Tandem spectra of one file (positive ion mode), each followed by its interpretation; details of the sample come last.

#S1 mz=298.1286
{"mz": [82.0407,87.0333,95.0837,103.0558,115.0386,117.0582,120.0845,121.0623,130.0637,131.0561,132.0591,132.0803,147.1034,175.0887,208.0973,229.1114,234.1105,244.0948,250.9322,252.1193,257.2490,262.1061,263.1145,269.1032,272.0511,275.2589,280.1172,298.1282], "intensity": [7,6,7,10,7,12,7,14,24,7,6,10,7,7,11,6,32,11,9,14,13,26,9,7,6,12,100,17], "ann": ["","","","","C5H7O3+ (loss of C9H13NO3)","","","","C9H8N+ (loss of C5H12O6)","","","C9H10N+ (loss of C5H10O6)","","","","","C13H16NO3+ (loss of CH2O2 + H2O)","C14H14NO3+ (loss of 3 H2O)","","","","C14H16NO4+ (loss of 2 H2O)","","","","","C14H18NO5+ (loss of H2O)","C14H20NO6+ (precursor)"]}
Call: The ion is C14H20NO6+. Confidence 0.96. Elutes at 39 s.

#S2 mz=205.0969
{"mz": [118.0645,132.0801,143.0461,143.0721,144.0795,145.0846,146.0621,174.1060,181.9509,188.0697,189.0754], "intensity": [15,9,5,7,19,6,38,5,5,100,6], "ann": ["C8H8N+ (loss of C3H5NO2)","C9H10N+ (loss of C2H3NO2)","","","C10H10N+ (loss of CH3NO2)","","","","","C11H10NO2+ (loss of NH3)",""]}
Call: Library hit: Tryptophan; C11H12N2O2; [M+H]+; NC(Cc1c[nH]c2ccccc12)C(=O)O. Alternative with the same formula: O=C(O)CNCc1c[nH]c2ccccc12. Elutes at 70 s.

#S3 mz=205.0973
{"mz": [85.1013,115.0531,117.0652,118.0651,130.0643,132.0803,142.0603,143.0714,144.0795,146.0595,159.0893,169.0553,170.0607,188.0702,190.1172], "intensity": [5,5,4,22,6,20,9,8,24,42,14,5,13,100,4], "ann": ["","C9H7+ (loss of C2H6N2O2)","C4H9N2O2+ (loss of C7H4)","C8H8N+ from *c1c[nH]c2ccccc12","C9H8N+ indolylmethyl (quinolinium)","C9H10N+ from *Cc1c[nH]c2ccccc12","","","C10H10N+ (loss of CH3NO2)","C9H8NO+ (loss of C2H5NO)","","","","C11H10NO2+ (loss of NH3)",""]}
Call: [M+H]+, C11H12N2O2, C(N)(Cc1c[nH]c2ccccc12)C(=O)O, Tryptophan [level 2]. Elutes at 72 s.

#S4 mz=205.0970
{"mz": [117.0588,118.0658,132.0807,142.0646,143.0710,144.0811,146.0597,159.0897,170.0619,188.0708], "intensity": [6,16,13,7,7,31,47,13,12,100], "ann": ["","","C9H10N+ (loss of C2H3NO2)","C10H8N+ (loss of CH5NO2)","","","C9H8NO+ (loss of C2H5NO)","","",""]}
Call: Level 2: Tryptophan | C11H12N2O2 | [M+H]+ | NC(Cc1c[nH]c2ccccc12)C(=O)O The spectrum does not separate it from O=C(O)CNCc1c[nH]c2ccccc12. Elutes at 73 s.

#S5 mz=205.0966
{"mz": [115.0571,118.0645,140.0489,142.0622,143.0720,144.0816,146.0587,159.0892,188.0706,189.0746,205.0931], "intensity": [6,24,4,5,18,15,53,6,100,5,10], "ann": ["","C8H8N+ from *c1c[nH]c2ccccc12","","","C10H9N+•","","C9H8NO+ (loss of C2H5NO)","","C11H10NO2+ (loss of NH3)","",""]}
Call: Level 2: Tryptophan | C11H12N2O2 | [M+H]+ | NC(Cc1c[nH]c2ccccc12)C(=O)O. Elutes at 75 s.

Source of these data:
Species: Homo sapiens
Acquired on: maXis
Study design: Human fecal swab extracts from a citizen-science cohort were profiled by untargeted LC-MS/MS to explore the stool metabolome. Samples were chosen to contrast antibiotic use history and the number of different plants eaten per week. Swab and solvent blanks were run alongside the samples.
This injection: material: feces (swab extract); extract: 90% ethanol
Data set: AMG 500 09202016
Repository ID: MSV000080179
